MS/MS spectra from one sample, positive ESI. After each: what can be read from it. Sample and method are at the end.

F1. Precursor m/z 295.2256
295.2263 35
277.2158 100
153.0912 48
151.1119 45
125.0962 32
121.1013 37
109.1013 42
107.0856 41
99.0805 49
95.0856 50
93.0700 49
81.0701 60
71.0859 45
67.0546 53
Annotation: Composition C18H31O3+; not identified further. Observed at 3.6 min.
Fragment ions: 295.2263: precursor | 277.2158: C18H29O2+ (loss of H2O) | 153.0912: C9H13O2+ (loss of C9H18O) | 151.1119: C10H15O+ (loss of C8H16O2) | 125.0962: C8H13O+ (loss of C10H18O2) | 121.1013: C9H13+ (loss of C9H18O3) | 109.1013: C8H13+ (loss of C10H18O3) | 107.0856: C8H11+ (loss of C10H20O3) | 99.0805: C6H11O+ (loss of C12H20O2) | 95.0856: C7H11+ | 93.0700: C7H9+ | 81.0701: C6H9+ | 71.0859: C5H11+ | 67.0546: C5H7+

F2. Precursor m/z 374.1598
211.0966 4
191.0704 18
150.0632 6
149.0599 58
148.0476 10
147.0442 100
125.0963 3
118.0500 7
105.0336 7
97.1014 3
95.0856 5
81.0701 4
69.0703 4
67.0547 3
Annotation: Ion C20H24NO6+, likely [M+NH4]+ of C20H20O6; structure open. Observed at 3.6 min.
Fragment ions: 211.0966: C11H15O4+ (loss of C9H9NO2) | 191.0704: C11H11O3+ (loss of C9H13NO3) | 149.0599: C9H9O2+ | 147.0442: C9H7O2+ | 105.0336: C7H5O+ | 95.0856: C7H11+ | 81.0701: C6H9+

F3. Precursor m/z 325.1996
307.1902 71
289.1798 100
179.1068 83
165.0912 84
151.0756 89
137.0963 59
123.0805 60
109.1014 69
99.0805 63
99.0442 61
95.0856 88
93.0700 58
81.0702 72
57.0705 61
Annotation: Composition C18H29O5+; not identified further. Observed at 3.6 min.
Fragment ions: 307.1902: C18H27O4+ (loss of H2O) | 289.1798: C18H25O3+ (loss of 2 H2O) | 179.1068: C11H15O2+ (loss of C7H14O3) | 165.0912: C10H13O2+ (loss of C8H16O3) | 151.0756: C9H11O2+ (loss of C9H18O3) | 137.0963: C9H13O+ (loss of C9H16O4) | 123.0805: C8H11O+ | 109.1014: C8H13+ | 99.0805: C6H11O+ | 99.0442: C5H7O2+ | 95.0856: C7H11+ | 93.0700: C7H9+ | 81.0702: C6H9+ | 57.0705: C4H9+

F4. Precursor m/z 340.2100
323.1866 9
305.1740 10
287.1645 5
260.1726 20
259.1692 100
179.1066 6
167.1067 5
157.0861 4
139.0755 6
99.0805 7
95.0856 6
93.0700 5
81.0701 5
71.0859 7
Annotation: Ion C18H30NO5+, likely [M+NH4]+ of C18H26O5; structure open. Observed at 3.8 min.
Fragment ions: 323.1866: C18H27O5+ (loss of NH3) | 305.1740: C18H25O4+ (loss of H2O + NH3) | 287.1645: C18H23O3+ (loss of 2 H2O + NH3) | 259.1692: C17H23O2+ (loss of CH7NO3) | 179.1066: C11H15O2+ (loss of C7H15NO3) | 167.1067: C10H15O2+ (loss of C8H15NO3) | 139.0755: C8H11O2+ | 99.0805: C6H11O+ | 95.0856: C7H11+ | 93.0700: C7H9+ | 81.0701: C6H9+ | 71.0859: C5H11+

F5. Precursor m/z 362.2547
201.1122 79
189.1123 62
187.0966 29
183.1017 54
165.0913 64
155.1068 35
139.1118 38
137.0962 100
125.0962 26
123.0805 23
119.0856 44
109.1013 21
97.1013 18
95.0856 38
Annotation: Ion C18H36NO6+, likely [M+NH4]+ of C18H32O6; structure open. Observed at 3.8 min.
Fragment ions: 201.1122: C10H17O4+ (loss of C8H19NO2) | 189.1123: C9H17O4+ (loss of C9H19NO2) | 187.0966: C9H15O4+ (loss of C9H21NO2) | 183.1017: C10H15O3+ (loss of C8H21NO3) | 165.0913: C10H13O2+ (loss of C8H23NO4) | 155.1068: C9H15O2+ | 139.1118: C9H15O+ | 137.0962: C9H13O+ | 125.0962: C8H13O+ | 123.0805: C8H11O+ | 119.0856: C9H11+ | 109.1013: C8H13+ | 97.1013: C7H13+ | 95.0856: C7H11+

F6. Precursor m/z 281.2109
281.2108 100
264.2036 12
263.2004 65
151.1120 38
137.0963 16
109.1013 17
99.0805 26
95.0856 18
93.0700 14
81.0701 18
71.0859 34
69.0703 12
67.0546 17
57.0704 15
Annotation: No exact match. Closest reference: FA 18:3;O ([M+H]+ 295.2268), shifted by -14.0157 (-CH2). 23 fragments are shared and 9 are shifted. Formula C17H28O3, [M+H]+. Probably one CH2 fewer (demethylated form or lower homolog); the site is not known. The scaffold is a hypothesis. Observed at 3.8 min.
Fragment ions: 281.2108: precursor | 263.2004: C17H27O2+ (loss of H2O) | 151.1120: C10H15O+ (loss of C7H14O2) | 137.0963: C9H13O+ (loss of C8H16O2) | 109.1013: C8H13+ (loss of C9H16O3) | 99.0805: C6H11O+ (loss of C11H18O2) | 95.0856: C7H11+ (loss of C10H18O3) | 93.0700: C7H9+ (loss of C10H20O3) | 81.0701: C6H9+ | 71.0859: C5H11+ | 69.0703: C5H9+ | 67.0546: C5H7+ | 57.0704: C4H9+

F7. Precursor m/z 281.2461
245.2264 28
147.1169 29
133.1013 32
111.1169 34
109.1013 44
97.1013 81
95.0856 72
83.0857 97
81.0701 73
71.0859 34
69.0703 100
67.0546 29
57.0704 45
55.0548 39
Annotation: Composition C18H33O2+; not identified further. Observed at 3.8 min.
Fragment ions: 245.2264: C18H29+ (loss of 2 H2O) | 147.1169: C11H15+ (loss of C7H18O2) | 133.1013: C10H13+ (loss of C8H20O2) | 111.1169: C8H15+ (loss of C10H18O2) | 109.1013: C8H13+ (loss of C10H20O2) | 97.1013: C7H13+ (loss of C11H20O2) | 95.0856: C7H11+ (loss of C11H22O2) | 83.0857: C6H11+ (loss of C12H22O2) | 81.0701: C6H9+ | 71.0859: C5H11+ | 69.0703: C5H9+ | 67.0546: C5H7+ | 57.0704: C4H9+ | 55.0548: C4H7+

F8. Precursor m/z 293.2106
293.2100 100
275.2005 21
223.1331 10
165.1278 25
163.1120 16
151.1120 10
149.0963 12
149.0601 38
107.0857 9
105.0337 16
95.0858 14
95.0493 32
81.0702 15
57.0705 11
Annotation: Composition C18H29O3+; not identified further. Observed at 3.9 min.
Fragment ions: 293.2100: precursor | 275.2005: C18H27O2+ (loss of H2O) | 223.1331: C13H19O3+ (loss of C5H10) | 165.1278: C11H17O+ (loss of C7H12O2) | 163.1120: C11H15O+ (loss of C7H14O2) | 151.1120: C10H15O+ (loss of C8H14O2) | 149.0963: C10H13O+ (loss of C8H16O2) | 149.0601: C9H9O2+ (loss of C9H20O) | 107.0857: C8H11+ (loss of C10H18O3) | 105.0337: C7H5O+ (loss of C11H24O2) | 95.0858: C7H11+ (loss of C11H18O3) | 95.0493: C6H7O+ (loss of C12H22O2) | 81.0702: C6H9+ | 57.0705: C4H9+

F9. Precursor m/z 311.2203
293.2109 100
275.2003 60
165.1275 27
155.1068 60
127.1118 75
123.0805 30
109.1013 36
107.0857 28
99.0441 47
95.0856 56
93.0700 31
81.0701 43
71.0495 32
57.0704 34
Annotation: Level 3: related to the [M+H-H2O]+ ion of 8-hydroxy-8-(3-octyloxiran-2-yl)octanoic acid, CCCCCCCCC1OC1C(O)CCCCCCC(=O)O, with +O -H2 (+13.9793 Da). (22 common, 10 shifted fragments) Ion formula C18H31O4+. The link is tentative. Observed at 3.6 min.
Fragment ions: 293.2109: C18H29O3+ (loss of H2O) | 275.2003: C18H27O2+ (loss of 2 H2O) | 165.1275: C11H17O+ (loss of C7H14O3) | 155.1068: C9H15O2+ (loss of C9H16O2) | 123.0805: C8H11O+ (loss of C10H20O3) | 109.1013: C8H13+ | 107.0857: C8H11+ | 99.0441: C5H7O2+ | 95.0856: C7H11+ | 93.0700: C7H9+ | 81.0701: C6H9+ | 71.0495: C4H7O+ | 57.0704: C4H9+

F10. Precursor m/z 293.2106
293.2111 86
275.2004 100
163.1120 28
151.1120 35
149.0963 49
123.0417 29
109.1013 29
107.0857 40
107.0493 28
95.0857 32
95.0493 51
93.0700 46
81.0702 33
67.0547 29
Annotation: Composition C18H29O3+; not identified further. Likely class: Fatty Acyls. Observed at 3.4 min.
Fragment ions: 293.2111: precursor | 275.2004: C18H27O2+ (loss of H2O) | 163.1120: C11H15O+ (loss of C7H14O2) | 151.1120: C10H15O+ (loss of C8H14O2) | 149.0963: C10H13O+ (loss of C8H16O2) | 109.1013: C8H13+ (loss of C10H16O3) | 107.0857: C8H11+ (loss of C10H18O3) | 107.0493: C7H7O+ (loss of C11H22O2) | 95.0857: C7H11+ (loss of C11H18O3) | 95.0493: C6H7O+ (loss of C12H22O2) | 93.0700: C7H9+ | 81.0702: C6H9+ | 67.0547: C5H7+

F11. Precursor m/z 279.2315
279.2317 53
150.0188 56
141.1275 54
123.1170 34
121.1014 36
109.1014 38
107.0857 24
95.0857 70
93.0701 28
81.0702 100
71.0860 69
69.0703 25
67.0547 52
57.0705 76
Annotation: Composition C18H31O2+; not identified further. Observed at 4.0 min.
Fragment ions: 279.2317: precursor | 141.1275: C9H17O+ (loss of C9H14O) | 123.1170: C9H15+ (loss of C9H16O2) | 121.1014: C9H13+ (loss of C9H18O2) | 109.1014: C8H13+ (loss of C10H18O2) | 107.0857: C8H11+ (loss of C10H20O2) | 95.0857: C7H11+ (loss of C11H20O2) | 93.0701: C7H9+ (loss of C11H22O2) | 81.0702: C6H9+ (loss of C12H22O2) | 71.0860: C5H11+ | 69.0703: C5H9+ | 67.0547: C5H7+ | 57.0705: C4H9+

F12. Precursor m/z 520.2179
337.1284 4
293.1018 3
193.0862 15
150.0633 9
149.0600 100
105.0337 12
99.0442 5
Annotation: Ion C26H34NO10+, likely [M+NH4]+ of C26H30O10; structure open. Likely class: Benzene and substituted derivatives. Observed at 3.9 min.
Fragment ions: 193.0862: C11H13O3+ | 149.0600: C9H9O2+ | 105.0337: C7H5O+ | 99.0442: C5H7O2+
Possible structures for C26H30O10 [M+NH4]+ (probability): O=C(CCC(=O)OCCOCCOC(=O)c1ccccc1)OCCOCCOC(=O)c1ccccc1 (in silico): 0.23 | something else: 0.77

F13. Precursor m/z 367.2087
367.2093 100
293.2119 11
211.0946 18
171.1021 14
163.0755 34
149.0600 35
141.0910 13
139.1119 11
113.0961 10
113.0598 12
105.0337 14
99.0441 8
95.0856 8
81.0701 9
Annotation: Ion C18H32NaO6+, likely [M+Na]+ of C18H32O6; structure open. Observed at 3.8 min.
Fragment ions: 367.2093: precursor | 293.2119: C18H29O3+ (loss of H3NaO3) | 211.0946: C9H16NaO4+ (loss of C9H16O2) | 171.1021: C9H15O3+ (loss of C9H17NaO3) | 163.0755: C10H11O2+ | 149.0600: C9H9O2+ | 141.0910: C8H13O2+ | 139.1119: C9H15O+ | 113.0961: C7H13O+ | 113.0598: C6H9O2+ | 105.0337: C7H5O+ | 99.0441: C5H7O2+ | 95.0856: C7H11+ | 81.0701: C6H9+

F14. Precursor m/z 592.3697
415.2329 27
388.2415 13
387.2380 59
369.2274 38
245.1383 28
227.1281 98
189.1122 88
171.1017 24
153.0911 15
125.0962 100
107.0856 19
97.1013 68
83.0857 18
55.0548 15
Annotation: Ion C29H54NO11+, likely [M+NH4]+ of C29H50O11; structure open. Observed at 3.6 min.
Fragment ions: 415.2329: C21H35O8+ (loss of C8H19NO3) | 387.2380: C20H35O7+ | 369.2274: C20H33O6+ | 245.1383: C12H21O5+ | 227.1281: C12H19O4+ | 189.1122: C9H17O4+ | 171.1017: C9H15O3+ | 153.0911: C9H13O2+ | 125.0962: C8H13O+ | 107.0856: C8H11+ | 97.1013: C7H13+ | 83.0857: C6H11+ | 55.0548: C4H7+

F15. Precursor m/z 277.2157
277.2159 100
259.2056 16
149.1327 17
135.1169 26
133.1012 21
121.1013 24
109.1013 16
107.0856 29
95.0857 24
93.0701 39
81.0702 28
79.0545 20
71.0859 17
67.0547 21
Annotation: Composition C18H29O2+; not identified further. Observed at 3.8 min.
Fragment ions: 277.2159: precursor | 259.2056: C18H27O+ (loss of H2O) | 149.1327: C11H17+ (loss of C7H12O2) | 135.1169: C10H15+ (loss of C8H14O2) | 133.1012: C10H13+ (loss of C8H16O2) | 121.1013: C9H13+ (loss of C9H16O2) | 109.1013: C8H13+ (loss of C10H16O2) | 107.0856: C8H11+ (loss of C10H18O2) | 95.0857: C7H11+ (loss of C11H18O2) | 93.0701: C7H9+ (loss of C11H20O2) | 81.0702: C6H9+ (loss of C12H20O2) | 79.0545: C6H7+ (loss of C12H22O2) | 71.0859: C5H11+ | 67.0547: C5H7+

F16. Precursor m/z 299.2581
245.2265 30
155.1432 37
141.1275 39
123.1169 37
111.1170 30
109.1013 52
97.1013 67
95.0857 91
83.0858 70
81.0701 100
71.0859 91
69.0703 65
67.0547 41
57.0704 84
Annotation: Ion C18H35O3+, likely [M+H]+ of C18H34O3; structure open. Observed at 3.9 min.
Fragment ions: 245.2265: C18H29+ (loss of 3 H2O) | 155.1432: C10H19O+ (loss of C8H16O2) | 141.1275: C9H17O+ (loss of C9H18O2) | 123.1169: C9H15+ (loss of C9H20O3) | 111.1170: C8H15+ (loss of C10H20O3) | 109.1013: C8H13+ (loss of C10H22O3) | 97.1013: C7H13+ | 95.0857: C7H11+ | 83.0858: C6H11+ | 81.0701: C6H9+ | 71.0859: C5H11+ | 69.0703: C5H9+ | 67.0547: C5H7+ | 57.0704: C4H9+
Possible structures for C18H34O3 [M+H]+ (probability): 9-Oxooctadecanoic acid, CCCCCCCCCC(=O)CCCCCCCC(=O)O: 0.46 | 10-Oxooctadecanoic acid, CCCCCCCCC(=O)CCCCCCCCC(=O)O: 0.05 | FA 18:1+1O, CCCCCCCCC1OC1CCCCCCCC(=O)O: 0.04 | something else: 0.45

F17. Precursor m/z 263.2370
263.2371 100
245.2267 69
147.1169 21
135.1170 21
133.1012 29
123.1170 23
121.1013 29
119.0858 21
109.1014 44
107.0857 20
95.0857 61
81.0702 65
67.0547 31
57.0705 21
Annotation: Composition C18H31O+; not identified further. Likely class: Fatty Acyls. Observed at 3.9 min.
Fragment ions: 263.2371: precursor | 245.2267: C18H29+ (loss of H2O) | 147.1169: C11H15+ (loss of C7H16O) | 135.1170: C10H15+ (loss of C8H16O) | 133.1012: C10H13+ (loss of C8H18O) | 123.1170: C9H15+ (loss of C9H16O) | 121.1013: C9H13+ (loss of C9H18O) | 119.0858: C9H11+ (loss of C9H20O) | 109.1014: C8H13+ (loss of C10H18O) | 107.0857: C8H11+ (loss of C10H20O) | 95.0857: C7H11+ (loss of C11H20O) | 81.0702: C6H9+ (loss of C12H22O) | 67.0547: C5H7+ (loss of C13H24O) | 57.0705: C4H9+

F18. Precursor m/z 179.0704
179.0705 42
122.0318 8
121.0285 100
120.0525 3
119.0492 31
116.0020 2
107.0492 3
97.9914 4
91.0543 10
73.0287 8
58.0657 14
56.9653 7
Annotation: Composition C10H11O3+; not identified further. Observed at 3.7 min.
Fragment ions: 179.0705: precursor | 121.0285: C7H5O2+ (loss of C3H6O) | 119.0492: C8H7O+ (loss of C2H4O2) | 91.0543: C7H7+ (loss of C3H4O3) | 73.0287: C3H5O2+ (loss of C7H6O)

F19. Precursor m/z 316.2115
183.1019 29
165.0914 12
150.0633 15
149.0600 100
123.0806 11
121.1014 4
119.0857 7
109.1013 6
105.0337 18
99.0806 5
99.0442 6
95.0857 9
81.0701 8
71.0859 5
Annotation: Ion C16H30NO5+, likely [M+NH4]+ of C16H26O5; structure open. Observed at 3.5 min.
Fragment ions: 183.1019: C10H15O3+ (loss of C6H15NO2) | 165.0914: C10H13O2+ (loss of C6H17NO3) | 149.0600: C9H9O2+ (loss of C7H21NO3) | 123.0806: C8H11O+ (loss of C8H19NO4) | 121.1014: C9H13+ (loss of C7H17NO5) | 119.0857: C9H11+ (loss of C7H19NO5) | 109.1013: C8H13+ | 105.0337: C7H5O+ | 99.0806: C6H11O+ | 99.0442: C5H7O2+ | 95.0857: C7H11+ | 81.0701: C6H9+ | 71.0859: C5H11+

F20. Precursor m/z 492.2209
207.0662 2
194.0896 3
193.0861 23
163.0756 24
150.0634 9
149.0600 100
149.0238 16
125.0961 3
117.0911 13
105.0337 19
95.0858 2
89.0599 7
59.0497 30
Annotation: Ion C25H34NO9+, likely [M+NH4]+ of C25H30O9; structure open. Likely class: Benzene and substituted derivatives. Observed at 3.6 min.
Fragment ions: 193.0861: C11H13O3+ | 163.0756: C10H11O2+ | 149.0600: C9H9O2+ | 149.0238: C8H5O3+ | 117.0911: C6H13O2+ | 105.0337: C7H5O+ | 89.0599: C4H9O2+ | 59.0497: C3H7O+

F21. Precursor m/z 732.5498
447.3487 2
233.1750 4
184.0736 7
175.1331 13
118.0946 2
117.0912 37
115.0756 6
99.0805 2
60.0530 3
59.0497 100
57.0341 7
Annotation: PPG (12), CC(O)COC(C)COC(C)COC(C)COC(C)COC(C)COC(C)COC(C)COC(C)COC(C)COC(C)COC(C)CO; C36H74O13, [M+NH4]+. No standard was run. Observed at 3.9 min.
Fragment ions: 233.1750: C12H25O4+ | 175.1331: C9H19O3+ | 117.0912: C6H13O2+ | 115.0756: C6H11O2+ | 59.0497: C3H7O+ | 57.0341: C3H5O+
Possible structures for C36H74O13 [M+NH4]+ (probability): PPG (12), CC(O)COC(C)COC(C)COC(C)COC(C)COC(C)COC(C)COC(C)COC(C)COC(C)COC(C)COC(C)CO: 0.95 | something else: 0.05

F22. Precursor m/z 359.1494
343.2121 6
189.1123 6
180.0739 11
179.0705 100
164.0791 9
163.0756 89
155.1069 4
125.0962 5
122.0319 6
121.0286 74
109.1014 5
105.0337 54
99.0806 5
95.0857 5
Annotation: Ion C20H23O6+, likely [M+H]+ of C20H22O6; structure open. Observed at 3.7 min.
Fragment ions: 189.1123: C9H17O4+ (loss of C11H6O2) | 179.0705: C10H11O3+ (loss of C10H12O3) | 163.0756: C10H11O2+ (loss of C10H12O4) | 155.1069: C9H15O2+ | 125.0962: C8H13O+ | 121.0286: C7H5O2+ | 109.1014: C8H13+ | 105.0337: C7H5O+ | 99.0806: C6H11O+ | 95.0857: C7H11+

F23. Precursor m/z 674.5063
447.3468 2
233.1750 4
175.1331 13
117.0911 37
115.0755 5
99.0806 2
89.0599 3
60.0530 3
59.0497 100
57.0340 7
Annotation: PPG (11), CC(O)COC(C)COC(C)COC(C)COC(C)COC(C)COC(C)COC(C)COC(C)COC(C)COC(C)CO; C33H68O12, [M+NH4]+. No standard was run. Observed at 3.7 min.
Fragment ions: 233.1750: C12H25O4+ | 175.1331: C9H19O3+ | 117.0911: C6H13O2+ | 115.0755: C6H11O2+ | 59.0497: C3H7O+ | 57.0340: C3H5O+
Possible structures for C33H68O12 [M+NH4]+ (probability): PPG (11), CC(O)COC(C)COC(C)COC(C)COC(C)COC(C)COC(C)COC(C)COC(C)COC(C)COC(C)CO: 0.94 | something else: 0.06

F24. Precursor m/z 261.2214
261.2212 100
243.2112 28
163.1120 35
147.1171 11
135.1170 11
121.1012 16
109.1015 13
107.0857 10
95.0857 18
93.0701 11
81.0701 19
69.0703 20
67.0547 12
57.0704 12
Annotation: Composition C18H29O+; not identified further. Observed at 3.5 min.
Fragment ions: 261.2212: precursor | 243.2112: C18H27+ (loss of H2O) | 163.1120: C11H15O+ (loss of C7H14) | 147.1171: C11H15+ (loss of C7H14O) | 135.1170: C10H15+ (loss of C8H14O) | 121.1012: C9H13+ (loss of C9H16O) | 109.1015: C8H13+ (loss of C10H16O) | 107.0857: C8H11+ (loss of C10H18O) | 95.0857: C7H11+ (loss of C11H18O) | 93.0701: C7H9+ (loss of C11H20O) | 81.0701: C6H9+ (loss of C12H20O) | 69.0703: C5H9+ (loss of C13H20O) | 67.0547: C5H7+ (loss of C13H22O) | 57.0704: C4H9+

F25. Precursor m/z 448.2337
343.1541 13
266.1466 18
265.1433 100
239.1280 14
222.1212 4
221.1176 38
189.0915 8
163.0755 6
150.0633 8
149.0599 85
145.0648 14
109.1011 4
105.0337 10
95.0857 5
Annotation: Ion C24H34NO7+, likely [M+NH4]+ of C24H30O7; structure open. Observed at 3.7 min.
Fragment ions: 343.1541: C20H23O5+ (loss of C4H11NO2) | 265.1433: C15H21O4+ (loss of C9H13NO3) | 239.1280: C13H19O4+ | 221.1176: C13H17O3+ | 189.0915: C12H13O2+ | 163.0755: C10H11O2+ | 149.0599: C9H9O2+ | 145.0648: C10H9O+ | 105.0337: C7H5O+ | 95.0857: C7H11+

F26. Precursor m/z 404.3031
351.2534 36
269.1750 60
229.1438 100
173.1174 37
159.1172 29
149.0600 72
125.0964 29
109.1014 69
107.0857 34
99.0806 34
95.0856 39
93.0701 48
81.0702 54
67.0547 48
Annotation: Ion C21H42NO6+, likely [M+NH4]+ of C21H38O6; structure open. Observed at 3.5 min.
Fragment ions: 351.2534: C21H35O4+ (loss of 2 H2O + NH3) | 229.1438: C12H21O4+ (loss of C9H21NO2) | 173.1174: C9H17O3+ | 159.1172: C12H15+ | 149.0600: C9H9O2+ | 125.0964: C8H13O+ | 109.1014: C8H13+ | 107.0857: C8H11+ | 99.0806: C6H11O+ | 95.0856: C7H11+ | 93.0701: C7H9+ | 81.0702: C6H9+ | 67.0547: C5H7+

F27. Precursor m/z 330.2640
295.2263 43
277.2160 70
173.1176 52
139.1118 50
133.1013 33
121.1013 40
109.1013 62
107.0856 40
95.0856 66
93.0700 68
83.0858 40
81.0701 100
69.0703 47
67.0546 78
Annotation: Ion C18H36NO4+, likely [M+NH4]+ of C18H32O4; structure open. Observed at 3.7 min.
Fragment ions: 295.2263: C18H31O3+ (loss of H2O + NH3) | 277.2160: C18H29O2+ (loss of 2 H2O + NH3) | 173.1176: C9H17O3+ (loss of C9H19NO) | 139.1118: C9H15O+ (loss of C9H21NO3) | 133.1013: C10H13+ (loss of C8H23NO4) | 121.1013: C9H13+ | 109.1013: C8H13+ | 107.0856: C8H11+ | 95.0856: C7H11+ | 93.0700: C7H9+ | 83.0858: C6H11+ | 81.0701: C6H9+ | 69.0703: C5H9+ | 67.0546: C5H7+

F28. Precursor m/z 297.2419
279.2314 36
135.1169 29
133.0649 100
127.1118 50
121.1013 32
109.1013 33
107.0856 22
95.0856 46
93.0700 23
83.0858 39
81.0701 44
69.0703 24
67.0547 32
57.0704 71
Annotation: Composition C18H33O3+; not identified further. Observed at 3.5 min.
Fragment ions: 279.2314: C18H31O2+ (loss of H2O) | 135.1169: C10H15+ (loss of C8H18O3) | 133.0649: C9H9O+ (loss of C9H24O2) | 127.1118: C8H15O+ (loss of C10H18O2) | 121.1013: C9H13+ (loss of C9H20O3) | 109.1013: C8H13+ (loss of C10H20O3) | 107.0856: C8H11+ (loss of C10H22O3) | 95.0856: C7H11+ | 93.0700: C7H9+ | 83.0858: C6H11+ | 81.0701: C6H9+ | 69.0703: C5H9+ | 67.0547: C5H7+ | 57.0704: C4H9+

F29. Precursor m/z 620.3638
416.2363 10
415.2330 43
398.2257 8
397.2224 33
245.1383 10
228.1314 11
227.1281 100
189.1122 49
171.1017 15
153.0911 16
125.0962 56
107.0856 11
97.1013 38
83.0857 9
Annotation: Tentative composition C30H54NO12+. Observed at 3.6 min.
Fragment ions: 415.2330: C21H35O8+ | 397.2224: C21H33O7+ | 245.1383: C12H21O5+ | 227.1281: C12H19O4+ | 189.1122: C9H17O4+ | 171.1017: C9H15O3+ | 153.0911: C9H13O2+ | 125.0962: C8H13O+ | 107.0856: C8H11+ | 97.1013: C7H13+ | 83.0857: C6H11+

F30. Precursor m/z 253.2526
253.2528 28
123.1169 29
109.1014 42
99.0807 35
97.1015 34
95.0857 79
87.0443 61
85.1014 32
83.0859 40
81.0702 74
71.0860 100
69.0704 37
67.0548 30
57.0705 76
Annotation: Composition C17H33O+; not identified further. Observed at 4.0 min.
Fragment ions: 253.2528: precursor | 123.1169: C9H15+ (loss of C8H18O) | 109.1014: C8H13+ (loss of C9H20O) | 99.0807: C6H11O+ (loss of C11H22) | 97.1015: C7H13+ (loss of C10H20O) | 95.0857: C7H11+ (loss of C10H22O) | 85.1014: C6H13+ (loss of C11H20O) | 83.0859: C6H11+ (loss of C11H22O) | 81.0702: C6H9+ (loss of C11H24O) | 71.0860: C5H11+ (loss of C12H22O) | 69.0704: C5H9+ (loss of C12H24O) | 67.0548: C5H7+ (loss of C12H26O) | 57.0705: C4H9+ (loss of C13H24O)

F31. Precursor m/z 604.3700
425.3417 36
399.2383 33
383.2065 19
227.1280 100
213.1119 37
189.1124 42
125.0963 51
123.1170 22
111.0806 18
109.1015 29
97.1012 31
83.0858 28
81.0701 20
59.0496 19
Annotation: Ion C30H54NO11+, likely [M+NH4]+ of C30H50O11; structure open. Observed at 3.8 min.
Fragment ions: 425.3417: C29H45O2+ (loss of CH9NO9) | 399.2383: C21H35O7+ | 383.2065: C20H31O7+ | 227.1280: C12H19O4+ | 213.1119: C11H17O4+ | 189.1124: C9H17O4+ | 125.0963: C8H13O+ | 123.1170: C9H15+ | 111.0806: C7H11O+ | 109.1015: C8H13+ | 97.1012: C7H13+ | 83.0858: C6H11+ | 81.0701: C6H9+ | 59.0496: C3H7O+

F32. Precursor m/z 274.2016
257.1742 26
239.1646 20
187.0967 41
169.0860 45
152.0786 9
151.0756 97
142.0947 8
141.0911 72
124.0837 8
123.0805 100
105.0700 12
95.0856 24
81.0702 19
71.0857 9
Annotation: Ion C14H28NO4+, likely [M+NH4]+ of C14H24O4; structure open. Observed at 3.8 min.
Fragment ions: 257.1742: C14H25O4+ (loss of NH3) | 239.1646: C14H23O3+ (loss of H2O + NH3) | 187.0967: C9H15O4+ (loss of C5H13N) | 141.0911: C8H13O2+ (loss of C6H15NO2) | 123.0805: C8H11O+ (loss of C6H17NO3) | 105.0700: C8H9+ (loss of C6H19NO4) | 95.0856: C7H11+ (loss of C7H17NO4) | 81.0702: C6H9+ (loss of C8H19NO4) | 71.0857: C5H11+

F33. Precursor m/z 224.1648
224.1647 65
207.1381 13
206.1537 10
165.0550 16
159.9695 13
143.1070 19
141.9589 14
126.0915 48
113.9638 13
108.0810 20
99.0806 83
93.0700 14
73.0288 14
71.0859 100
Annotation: Composition C13H22NO2+; not identified further. Observed at 3.5 min.
Fragment ions: 224.1647: precursor | 207.1381: C13H19O2+ (loss of NH3) | 206.1537: C13H20NO+ (loss of H2O) | 143.1070: C8H15O2+ (loss of C5H7N) | 126.0915: C7H12NO+ (loss of C6H10O) | 108.0810: C7H10N+ (loss of C6H12O2) | 99.0806: C6H11O+ (loss of C7H11NO) | 93.0700: C7H9+ (loss of C6H13NO2) | 73.0288: C3H5O2+ (loss of C10H17N) | 71.0859: C5H11+ (loss of C8H11NO2)

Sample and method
Organism or sample type: Homo sapiens
Acquired on: Q Exactive
This injection: method: C18 reverse phase, positive ESI, Q Exactive; material: feces; extract: ethanol-water (9:1); time: day 4
Keywords: SEED, untargeted metabolomics, fecal
